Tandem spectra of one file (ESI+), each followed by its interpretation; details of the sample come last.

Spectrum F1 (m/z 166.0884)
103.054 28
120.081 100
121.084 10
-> Phenylalanine, NC(Cc1ccccc1)C(=O)O; C9H11NO2, [M+H]+. No standard was run. RT = 3.5 min.
Fragment ions: 120.081 C8H10N+ phenylalanine immonium; 103.054 C8H7+ (loss of CH5NO2)
Candidates for C9H11NO2 [M+H]+, with the chance of each: Phenylalanine, NC(Cc1ccccc1)C(=O)O 94%; none of these 6%

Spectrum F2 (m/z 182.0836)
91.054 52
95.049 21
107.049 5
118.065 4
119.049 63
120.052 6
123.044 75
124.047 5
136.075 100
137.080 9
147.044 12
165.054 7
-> Tyrosine, NC(Cc1ccc(O)cc1)C(=O)O; C9H11NO3, [M+H]+. No standard was run. Class: Carboxylic acids and derivatives. RT = 2.8 min.
Fragment ions: 165.054 C9H9O3+ (loss of NH3); 147.044 C9H7O2+ (loss of H2O + NH3); 136.075 C8H10NO+ tyrosine immonium; 123.044 C7H7O2+ (loss of C2H5NO); 119.049 C8H7O+ (loss of CH5NO2); 118.065 C8H8N+ (loss of CH2O2 + H2O); 107.049 C7H7O+ hydroxybenzyl; 95.049 C6H7O+ from *c1ccc(O)cc1; 91.054 C7H7+ benzyl/tropylium
Candidates for C9H11NO3 [M+H]+, with the chance of each: Tyrosine, NC(Cc1ccc(O)cc1)C(=O)O 91%; none of these 9%

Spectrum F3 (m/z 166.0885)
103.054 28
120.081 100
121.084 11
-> Phenylalanine, NC(Cc1ccccc1)C(=O)O; C9H11NO2, [M+H]+. No standard was run. RT = 3.4 min.
Fragment ions: 120.081 C8H10N+ phenylalanine immonium; 103.054 C8H7+ (loss of CH5NO2)
Candidates for C9H11NO2 [M+H]+, with the chance of each: Phenylalanine, NC(Cc1ccccc1)C(=O)O 94%; none of these 6%

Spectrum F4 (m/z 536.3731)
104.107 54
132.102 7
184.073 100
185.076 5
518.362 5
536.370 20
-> lysophosphatidylcholine; LPC 19:1; C27H54NO7P; [M+H]+. RT = 25.5 min.
Fragment ions: 536.370 C27H55NO7P+ (precursor); 518.362 C27H53NO6P+ (loss of H2O); 132.102 C6H14NO2+; 104.107 C5H14NO+

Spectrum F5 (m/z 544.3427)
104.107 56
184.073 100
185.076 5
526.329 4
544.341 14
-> Level 3: LPC 20:4 | C28H50NO7P | [M+H]+. RT = 24.3 min.
Fragment ions: 544.341 C28H51NO7P+ (precursor); 526.329 C28H49NO6P+ (loss of H2O); 104.107 C5H14NO+

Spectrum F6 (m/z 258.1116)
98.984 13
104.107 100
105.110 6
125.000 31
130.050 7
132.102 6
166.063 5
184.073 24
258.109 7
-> [M+H]+ of Glycero-3-phosphocholine (C8H20NO6P); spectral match. C[N+](C)(C)CCOP(=O)([O-])OCC(O)CO. RT = 2.7 min.
Fragment ions: 258.109 C8H21NO6P+ (precursor); 166.063 C5H13NO3P+ (loss of C3H8O3); 125.000 C2H6O4P+; 104.107 C5H14NO+; 98.984 H4O4P+

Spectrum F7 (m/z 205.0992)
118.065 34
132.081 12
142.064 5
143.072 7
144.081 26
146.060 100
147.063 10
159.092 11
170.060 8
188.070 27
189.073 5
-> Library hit: Tryptophan; C11H12N2O2; [M+H]+; c1[nH]c2ccccc2c1CC(N)C(=O)O. RT = 5.1 min.
Fragment ions: 188.070 C11H10NO2+ (loss of NH3); 170.060 C11H8NO+ (loss of H2O + NH3); 159.092 C10H11N2+ tryptophan immonium; 146.060 C9H8NO+ (loss of C2H5NO); 144.081 C10H10N+ (loss of CH3NO2); 142.064 C10H8N+ (loss of CH5NO2); 132.081 C9H10N+ from *Cc1c[nH]c2ccccc12; 118.065 C8H8N+ from *c1c[nH]c2ccccc12

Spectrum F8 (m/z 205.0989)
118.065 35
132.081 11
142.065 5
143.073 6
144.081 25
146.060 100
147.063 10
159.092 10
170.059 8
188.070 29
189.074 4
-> Tryptophan, C11H12N2O2, [M+H]+, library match (level 2). SMILES NC(Cc1c[nH]c2ccccc12)C(=O)O. RT = 5.3 min.
Fragment ions: 188.070 C11H10NO2+ (loss of NH3); 170.059 C11H8NO+ (loss of H2O + NH3); 159.092 C10H11N2+ tryptophan immonium; 146.060 C9H8NO+ (loss of C2H5NO); 144.081 C10H10N+ (loss of CH3NO2); 142.065 C10H8N+ (loss of CH5NO2); 132.081 C9H10N+ from *Cc1c[nH]c2ccccc12; 118.065 C8H8N+ from *c1c[nH]c2ccccc12

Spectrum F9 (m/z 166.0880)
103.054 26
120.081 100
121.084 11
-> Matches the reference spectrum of Phenylalanine. Formula C9H11NO2, ion [M+H]+, structure NC(Cc1ccccc1)C(=O)O. RT = 3.4 min.
Fragment ions: 120.081 C8H10N+ (loss of CH2O2); 103.054 C8H7+ (loss of CH5NO2)

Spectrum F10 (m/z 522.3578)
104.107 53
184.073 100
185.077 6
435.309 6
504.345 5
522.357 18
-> lysophosphatidylcholine; LPC 18:1; C26H52NO7P; [M+H]+. RT = 25.1 min.
Fragment ions: 522.357 C26H53NO7P+ (precursor); 504.345 C26H51NO6P+ (loss of H2O); 104.107 C5H14NO+

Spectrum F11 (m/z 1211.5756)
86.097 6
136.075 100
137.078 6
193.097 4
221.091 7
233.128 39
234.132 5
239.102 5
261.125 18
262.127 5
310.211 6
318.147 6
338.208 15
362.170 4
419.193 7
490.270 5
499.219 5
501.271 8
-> Unknown. RT = 18.2 min

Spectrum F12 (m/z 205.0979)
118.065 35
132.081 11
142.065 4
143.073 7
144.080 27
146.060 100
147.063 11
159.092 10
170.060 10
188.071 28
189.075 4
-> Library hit: Tryptophan; C11H12N2O2; [M+H]+; NC(Cc1c[nH]c2ccccc12)C(=O)O. RT = 5.1 min.
Fragment ions: 188.071 C11H10NO2+ (loss of NH3); 170.060 C11H8NO+ (loss of H2O + NH3); 159.092 C10H11N2+ tryptophan immonium; 146.060 C9H8NO+ (loss of C2H5NO); 144.080 C10H10N+ (loss of CH3NO2); 142.065 C10H8N+ (loss of CH5NO2); 132.081 C9H10N+ from *Cc1c[nH]c2ccccc12; 118.065 C8H8N+ from *c1c[nH]c2ccccc12

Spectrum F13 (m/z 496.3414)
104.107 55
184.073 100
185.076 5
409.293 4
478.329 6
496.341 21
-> lysophosphatidylcholine; LPC 16:0; C24H50NO7P; [M+H]+. RT = 24.8 min.
Fragment ions: 496.341 C24H51NO7P+ (precursor); 478.329 C24H49NO6P+ (loss of H2O); 104.107 C5H14NO+

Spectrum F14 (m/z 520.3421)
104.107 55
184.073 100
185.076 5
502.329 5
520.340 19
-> [M+H]+ of LPC 18:2, C26H50NO7P (rule-based lipid annotation). RT = 24.4 min.
Fragment ions: 520.340 C26H51NO7P+ (precursor); 502.329 C26H49NO6P+ (loss of H2O); 104.107 C5H14NO+

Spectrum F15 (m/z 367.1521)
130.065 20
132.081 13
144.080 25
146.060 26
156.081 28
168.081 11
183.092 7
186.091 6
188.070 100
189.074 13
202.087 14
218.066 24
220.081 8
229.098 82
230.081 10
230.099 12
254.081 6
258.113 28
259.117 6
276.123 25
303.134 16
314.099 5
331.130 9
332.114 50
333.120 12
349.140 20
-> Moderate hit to 1-beta-D-Glucopyranosyl-L-tryptophan, NC(Cc1cn(C2OC(CO)C(O)C(O)C2O)c2ccccc12)C(=O)O; C17H22N2O7 as [M+H]+. The formula is firmer than the structure. RT = 5.7 min.
Fragment ions: 332.114 C17H18NO6+ (loss of H2O + NH3); 303.134 C16H19N2O4+ (loss of CH2O2 + H2O); 276.123 C15H18NO4+ (loss of C2H5NO3); 258.113 C15H16NO3+; 230.081 C13H12NO3+; 229.098 C13H13N2O2+; 220.081 C8H14NO6+; 218.066 C8H12NO6+; 202.087 C12H12NO2+; 188.070 C11H10NO2+; 186.091 C12H12NO+; 183.092 C12H11N2+; 168.081 C12H10N+; 156.081 C11H10N+; 146.060 C9H8NO+; 144.080 C10H10N+; 132.081 C9H10N+; 130.065 C9H8N+

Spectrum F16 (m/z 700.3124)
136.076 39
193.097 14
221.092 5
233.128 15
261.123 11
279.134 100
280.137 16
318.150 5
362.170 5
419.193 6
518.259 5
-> No annotation. RT = 12.3 min

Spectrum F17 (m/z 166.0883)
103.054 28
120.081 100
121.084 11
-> Phenylalanine, NC(Cc1ccccc1)C(=O)O; C9H11NO2, [M+H]+. No standard was run. RT = 3.7 min.
Fragment ions: 120.081 C8H10N+ phenylalanine immonium; 103.054 C8H7+ (loss of CH5NO2)
Candidates for C9H11NO2 [M+H]+, with the chance of each: Phenylalanine, NC(Cc1ccccc1)C(=O)O 94%; none of these 6%

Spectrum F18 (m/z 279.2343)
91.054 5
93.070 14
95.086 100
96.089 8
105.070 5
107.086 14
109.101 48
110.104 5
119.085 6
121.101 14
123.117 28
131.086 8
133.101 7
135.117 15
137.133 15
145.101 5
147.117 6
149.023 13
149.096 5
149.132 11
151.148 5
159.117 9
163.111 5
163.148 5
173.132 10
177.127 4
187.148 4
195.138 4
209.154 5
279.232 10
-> Tentative: FA 18:3 (C18H30O2, [M+H]+). RT = 23.3 min.
Fragment ions: 279.232 C18H31O2+ (precursor); 209.154 C13H21O2+ (loss of C5H10); 195.138 C12H19O2+ (loss of C6H12); 177.127 C12H17O+; 163.148 C12H19+; 163.111 C11H15O+; 151.148 C11H19+; 149.132 C11H17+; 149.096 C10H13O+; 147.117 C11H15+; 145.101 C11H13+; 137.133 C10H17+; 135.117 C10H15+; 133.101 C10H13+; 131.086 C10H11+; 123.117 C9H15+; 121.101 C9H13+; 119.085 C9H11+; 109.101 C8H13+; 107.086 C8H11+; 105.070 C8H9+; 95.086 C7H11+; 93.070 C7H9+

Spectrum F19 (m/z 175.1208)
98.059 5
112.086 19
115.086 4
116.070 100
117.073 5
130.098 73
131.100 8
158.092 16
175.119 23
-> Arginine, NC(N)=NCCCC(N)C(=O)O; C6H14N4O2, [M+H]+. No standard was run. RT = 2.1 min.
Fragment ions: 175.119 C6H15N4O2+ (precursor); 158.092 C6H12N3O2+ (loss of NH3); 130.098 C5H12N3O+ (loss of CH3NO); 116.070 C5H10NO2+ from *CCCC(N)C(=O)O; 115.086 C5H11N2O+ (loss of CH4N2O); 112.086 C5H10N3+ (loss of CH5NO2); 98.059 C5H8NO+ (loss of CH7N3O)
Candidates for C6H14N4O2 [M+H]+, with the chance of each: Arginine, NC(N)=NCCCC(N)C(=O)O 90%; none of these 10%

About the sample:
Source given for the study: freshwater phytoplankton environmental sample
Acquired on: impact
Setting: eutrophic fishpond
Extract: 75% methanol in water
Material: plankton net biomass from pond surface water
Method: C18 reversed-phase, ESI positive, Bruker Impact HD QTOF
Data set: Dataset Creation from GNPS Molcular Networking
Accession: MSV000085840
